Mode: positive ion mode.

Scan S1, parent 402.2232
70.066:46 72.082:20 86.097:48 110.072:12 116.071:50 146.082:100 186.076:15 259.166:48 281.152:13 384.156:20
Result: C18H32N3O7+; most likely C18H31N3O7 as [M+H]+. No structure assigned. Class: Carboxylic acids and derivatives. Elutes at 435 s.
Peak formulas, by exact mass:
70.066: C4H8N+
72.082: C4H10N+
86.097: C5H12N+
110.072: C5H8N3+
116.071: C5H10NO2+
146.082: C6H12NO3+
186.076: C8H12NO4+
259.166: C12H23N2O4+
281.152: C14H21N2O4+

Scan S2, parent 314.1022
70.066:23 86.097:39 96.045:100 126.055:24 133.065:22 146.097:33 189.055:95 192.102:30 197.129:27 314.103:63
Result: Best ion formula, uncertain: C17H16NO5+. Elutes at 442 s.
Peak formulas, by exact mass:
70.066: C4H8N+
96.045: C5H6NO+
126.055: C6H8NO2+
133.065: C9H9O+
146.097: C10H12N+
189.055: C11H9O3+
314.103: C17H16NO5+ precursor

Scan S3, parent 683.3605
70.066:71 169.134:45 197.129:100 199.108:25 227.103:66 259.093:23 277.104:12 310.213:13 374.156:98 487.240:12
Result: C31H51N6O11+; most likely C31H50N6O11 as [M+H]+. No structure assigned. Class: Polypeptides. Elutes at 440 s.
Peak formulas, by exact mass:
70.066: C4H8N+
169.134: C9H17N2O+
197.129: C10H17N2O2+
199.108: C9H15N2O3+
227.103: C10H15N2O4+
259.093: C10H15N2O6+
277.104: C10H17N2O7+
310.213: C16H28N3O3+
487.240: C16H35N6O11+

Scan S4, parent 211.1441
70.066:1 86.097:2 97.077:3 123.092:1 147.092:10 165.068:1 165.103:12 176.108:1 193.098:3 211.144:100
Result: Ion formula C11H19N2O2+; adduct and structure open. May be an in-source fragment. Elutes at 442 s.
Peak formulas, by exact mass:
70.066: C4H8N+
86.097: C5H12N+
97.077: C5H9N2+
123.092: C7H11N2+ (C4H8O2 lost)
147.092: C9H11N2+ (C2H8O2 lost)
165.103: C9H13N2O+ (C2H6O lost)
176.108: C11H14NO+ (H2O + NH3 lost)
211.144: C11H19N2O2+ precursor

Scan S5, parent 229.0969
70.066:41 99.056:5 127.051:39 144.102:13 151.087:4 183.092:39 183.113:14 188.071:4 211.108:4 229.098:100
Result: Best ion formula, uncertain: C13H13N2O2+. Elutes at 440 s.
Peak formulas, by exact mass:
70.066: C4H8N+
99.056: C4H7N2O+
127.051: C5H7N2O2+
183.092: C12H11N2+ (CH2O2 lost)
188.071: C11H10NO2+ (C2H3N lost)
229.098: C13H13N2O2+ precursor

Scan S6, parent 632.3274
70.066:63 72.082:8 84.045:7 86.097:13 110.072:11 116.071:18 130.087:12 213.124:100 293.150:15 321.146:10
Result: C31H46N5O9+; most likely C31H45N5O9 as [M+H]+. No structure assigned. Elutes at 438 s.
Peak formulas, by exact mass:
70.066: C4H8N+
72.082: C4H10N+
84.045: C4H6NO+
86.097: C5H12N+
110.072: C5H8N3+
116.071: C5H10NO2+
130.087: C6H12NO2+
213.124: C10H17N2O3+
293.150: C15H21N2O4+
321.146: C16H21N2O5+

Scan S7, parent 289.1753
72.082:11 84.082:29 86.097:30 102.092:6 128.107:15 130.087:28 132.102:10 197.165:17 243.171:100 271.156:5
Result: Level 3: related to the [M+H]+ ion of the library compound, CC(C)C(NCC(=O)NC(C(=O)O)C(C)C)C(=O)O, with +CH2 (+14.0157 Da). Likely C13H24N2O5, observed as [M+H]+. The link is tentative. Elutes at 441 s.
Peak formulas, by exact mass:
72.082: C4H10N+
84.082: C5H10N+
86.097: C5H12N+
102.092: C5H12NO+
130.087: C6H12NO2+
132.102: C6H14NO2+
197.165: C11H21N2O+ (C2H4O4 lost)
243.171: C12H23N2O3+ (CH2O2 lost)

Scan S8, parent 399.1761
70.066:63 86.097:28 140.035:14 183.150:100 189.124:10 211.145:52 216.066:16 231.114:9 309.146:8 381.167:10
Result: Formula C18H26N2O8 ([M+H]+), rings plus double bonds: 7. No structure assigned. Elutes at 444 s.
Peak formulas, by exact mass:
70.066: C4H8N+
86.097: C5H12N+
140.035: C6H6NO3+
183.150: C10H19N2O+
189.124: C8H17N2O3+
211.145: C11H19N2O2+
216.066: C12H10NO3+
231.114: C13H15N2O2+
309.146: C15H21N2O5+ (C3H6O3 lost)
381.167: C18H25N2O7+ (H2O lost)

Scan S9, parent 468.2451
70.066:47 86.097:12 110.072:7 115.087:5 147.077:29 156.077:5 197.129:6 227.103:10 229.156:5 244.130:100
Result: C21H34N5O7+; most likely C21H33N5O7 as [M+H]+. No structure assigned. Class: Polypeptides. Elutes at 437 s.
Ranked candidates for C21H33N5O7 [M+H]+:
CCC(C)C(NC(=O)C1CCC(=O)N1)C(=O)N1CCCC1C(=O)NC(CCC(N)=O)C(=O)O (in silico) 0.13
CC(C)CC(NC(=O)C1CCC(=O)N1)C(=O)N1CCCC1C(=O)NC(CCC(N)=O)C(=O)O (in silico) 0.05
none of these 0.82
Peak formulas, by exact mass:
70.066: C4H8N+
86.097: C5H12N+
110.072: C5H8N3+
115.087: C5H11N2O+
147.077: C5H11N2O3+
156.077: C6H10N3O2+
197.129: C10H17N2O2+
227.103: C10H15N2O4+
229.156: C11H21N2O3+
244.130: C10H18N3O4+

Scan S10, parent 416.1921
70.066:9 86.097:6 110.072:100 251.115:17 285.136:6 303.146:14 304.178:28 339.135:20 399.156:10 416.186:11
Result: C20H26N5O5+; most likely C20H25N5O5 as [M+H]+. No structure assigned. Elutes at 438 s.
Peak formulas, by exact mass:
70.066: C4H8N+
86.097: C5H12N+
110.072: C5H8N3+
251.115: C11H15N4O3+
285.136: C15H17N4O2+
303.146: C15H19N4O3+
304.178: C15H22N5O2+
339.135: C19H19N2O4+ (CH7N3O lost)

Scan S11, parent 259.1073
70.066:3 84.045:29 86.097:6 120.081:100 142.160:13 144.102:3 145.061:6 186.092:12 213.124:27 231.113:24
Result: Ion formula C14H15N2O3+; adduct and structure open. Elutes at 434 s.
Peak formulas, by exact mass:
84.045: C4H6NO+
120.081: C8H10N+
145.061: C5H9N2O3+
186.092: C12H12NO+ (C2H3NO2 lost)
231.113: C13H15N2O2+ (CO lost)

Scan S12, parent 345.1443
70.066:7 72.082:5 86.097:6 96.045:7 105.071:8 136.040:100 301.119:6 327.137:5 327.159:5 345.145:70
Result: C18H21N2O5+; most likely C18H20N2O5 as [M+H]+. No structure assigned. Elutes at 443 s.
Peak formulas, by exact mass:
70.066: C4H8N+
72.082: C4H10N+
86.097: C5H12N+
96.045: C5H6NO+
105.071: C8H9+
136.040: C7H6NO2+
301.119: C16H17N2O4+ (C2H4O lost)
345.145: C18H21N2O5+ precursor

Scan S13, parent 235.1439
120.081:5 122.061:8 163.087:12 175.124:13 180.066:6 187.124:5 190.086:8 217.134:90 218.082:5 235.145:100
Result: Ion formula C13H19N2O2+; adduct and structure open. Elutes at 440 s.
Peak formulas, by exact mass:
120.081: C8H10N+
122.061: C7H8NO+
163.087: C9H11N2O+ (C4H8O lost)
175.124: C11H15N2+ (C2H4O2 lost)
187.124: C12H15N2+ (CH4O2 lost)
190.086: C11H12NO2+ (C2H7N lost)
217.134: C13H17N2O+ (H2O lost)
235.145: C13H19N2O2+ precursor

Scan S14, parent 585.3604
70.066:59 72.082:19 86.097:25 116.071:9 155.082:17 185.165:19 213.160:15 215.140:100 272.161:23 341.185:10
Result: C27H49N6O8+; most likely C27H48N6O8 as [M+H]+. No structure assigned. Elutes at 443 s.
Peak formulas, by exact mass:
70.066: C4H8N+
72.082: C4H10N+
86.097: C5H12N+
116.071: C5H10NO2+
155.082: C7H11N2O2+
185.165: C10H21N2O+
213.160: C11H21N2O2+
215.140: C10H19N2O3+
272.161: C12H22N3O4+
341.185: C17H27NO6+•

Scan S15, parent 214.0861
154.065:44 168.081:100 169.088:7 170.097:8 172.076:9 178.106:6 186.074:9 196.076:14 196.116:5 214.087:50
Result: C13H12NO2+; most likely C13H11NO2 as [M+H]+. No structure assigned. Elutes at 444 s.
Ranked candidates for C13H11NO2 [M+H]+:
5-(1H-indol-3-yl)penta-2,4-dienoic acid, O=C(O)C=CC=Cc1c[nH]c2ccccc12 0.07
2-(3H-pyrrolo[1,2-a]indol-3-yl)acetic acid, O=C(O)CC1C=Cn2c1cc1ccccc12 0.05
none of these 0.88
Peak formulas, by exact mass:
154.065: C11H8N+ (C2H4O2 lost)
168.081: C12H10N+ (CH2O2 lost)
170.097: C12H12N+ (CO2 lost)
172.076: C11H10NO+ (C2H2O lost)
196.076: C13H10NO+ (H2O lost)
214.087: C13H12NO2+ precursor

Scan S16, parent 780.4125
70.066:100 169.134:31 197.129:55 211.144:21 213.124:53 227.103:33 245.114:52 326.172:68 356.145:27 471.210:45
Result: C36H58N7O12+; most likely C36H57N7O12 as [M+H]+. No structure assigned. Class: Polypeptides. Elutes at 437 s.
Peak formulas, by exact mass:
70.066: C4H8N+
169.134: C9H17N2O+
197.129: C10H17N2O2+
211.144: C11H19N2O2+
213.124: C10H17N2O3+
227.103: C10H15N2O4+
245.114: C10H17N2O5+
326.172: C15H24N3O5+
356.145: C27H18N+
471.210: C20H31N4O9+

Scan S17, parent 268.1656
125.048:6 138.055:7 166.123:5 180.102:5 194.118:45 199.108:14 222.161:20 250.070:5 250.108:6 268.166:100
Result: Ion formula C13H22N3O3+; adduct and structure open. Elutes at 444 s.
Peak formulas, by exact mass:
125.048: C6H7NO2+•
138.055: C7H8NO2+
166.123: C10H16NO+
180.102: C10H14NO2+ (C3H8N2O lost)
194.118: C11H16NO2+ (C2H6N2O lost)
199.108: C9H15N2O3+ (C4H7N lost)
222.161: C12H20N3O+ (CH2O2 lost)
268.166: C13H22N3O3+ precursor

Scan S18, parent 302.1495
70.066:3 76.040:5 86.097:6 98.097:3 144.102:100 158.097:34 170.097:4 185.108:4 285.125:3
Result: Best ion formula, uncertain: C16H20N3O3+. This ion alone may not settle the call. Elutes at 440 s.
Peak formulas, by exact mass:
76.040: C2H6NO2+
86.097: C5H12N+
144.102: C7H14NO2+
158.097: C11H12N+
185.108: C12H13N2+

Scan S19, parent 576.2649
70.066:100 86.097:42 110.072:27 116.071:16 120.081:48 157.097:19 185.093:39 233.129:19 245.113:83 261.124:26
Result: C27H38N5O9+; most likely C27H37N5O9 as [M+H]+. No structure assigned. Class: Polypeptides. Elutes at 442 s.
Peak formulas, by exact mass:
70.066: C4H8N+
86.097: C5H12N+
110.072: C5H8N3+
116.071: C5H10NO2+
120.081: C8H10N+
157.097: C7H13N2O2+
185.093: C8H13N2O3+
233.129: C13H17N2O2+
245.113: C8H15N5O4+•
261.124: C14H17N2O3+

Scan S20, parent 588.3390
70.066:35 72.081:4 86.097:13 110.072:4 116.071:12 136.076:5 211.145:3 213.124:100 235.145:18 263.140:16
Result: Ion formula C30H46N5O7+; adduct and structure open. Elutes at 439 s.
Peak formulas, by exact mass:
70.066: C4H8N+
72.081: C4H10N+
86.097: C5H12N+
116.071: C5H10NO2+
136.076: C8H10NO+
213.124: C10H17N2O3+
235.145: C13H19N2O2+
263.140: C14H19N2O3+

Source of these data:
Source given for the study: cereal vinegar sediment (food)
Instrument: Q Exactive HF-X
Method: positive mode, HSS T3, Q Exactive HF-X
Extract: 80% methanol
Material: cereal vinegar sediment
Title: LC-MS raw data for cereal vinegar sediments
Keywords: cereal vinegar sediment, LC-MS
Repository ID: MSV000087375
